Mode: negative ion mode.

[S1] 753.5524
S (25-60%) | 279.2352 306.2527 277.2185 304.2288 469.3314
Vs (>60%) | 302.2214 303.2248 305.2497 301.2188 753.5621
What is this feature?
No annotation. Retention time: 14.3 min. CE 30.

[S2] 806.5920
S (25-60%) | 732.5589 434.4354
Vs (>60%) | 255.2339 [C16H31O2-] 269.2493 [C17H33O2-]
What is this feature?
[M+CH3COO]- of PC 33:0, C41H82NO8P. (p = 0.94). Retention time: 14.4 min. CE 30.

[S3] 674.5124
W (<5%) | 432.2835
M (5-25%) | 674.5188 [C37H73NO7P- precursor] 227.2016 [C14H27O2-] 450.2983 [C22H45NO6P-]
Vs (>60%) | 241.2174 [C15H29O2-]
Which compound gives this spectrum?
Composition C37H73NO7P-; not identified further. (p = 0.97). Retention time: 14.6 min. CE 30.

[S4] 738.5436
W (<5%) | 432.2914
M (5-25%) | 279.2326 [C18H31O2-] 450.2973 738.5446 [C42H77NO7P- precursor] 306.2523 291.2339 [C19H31O2-]
Vs (>60%) | 305.2486 [C20H33O2-]
Best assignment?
C42H77NO7P-; most likely C42H78NO7P as [M-H]-. No structure assigned. (p = 0.98). Retention time: 15.0 min. CE 30.

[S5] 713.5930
M (5-25%) | 83.0141 [C4H3O2-] 101.0170 279.2325 [C18H31O2-] 265.2166 [C17H29O2-] 305.0341 113.0245 [C5H5O3-] 239.2030 119.9895 187.0779 280.2414
S (25-60%) | 131.0355 [C5H7O4-]
Vs (>60%) | 85.0295 [C4H5O2-] 655.5883 [C40H79O6- loss of C2H2O2] 101.0243 [C4H5O3-]
What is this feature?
Formula only (level 4): ion C42H81O8-; adduct uncertain. Retention time: 15.2 min. CE 30.

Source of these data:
Organism or sample type: Caenorhabditis elegans
MS platform: Thermo Orbitrap ID-X Tribrid
Method: negative mode lipidomics, C18
Medium: NGM plates with OP50, 51 mM NaCl
Material: whole worms (day 1 adults)
Genotype: wild type
Time: day 1 adult
Sample: sample source: C.Elegans tissue
Project: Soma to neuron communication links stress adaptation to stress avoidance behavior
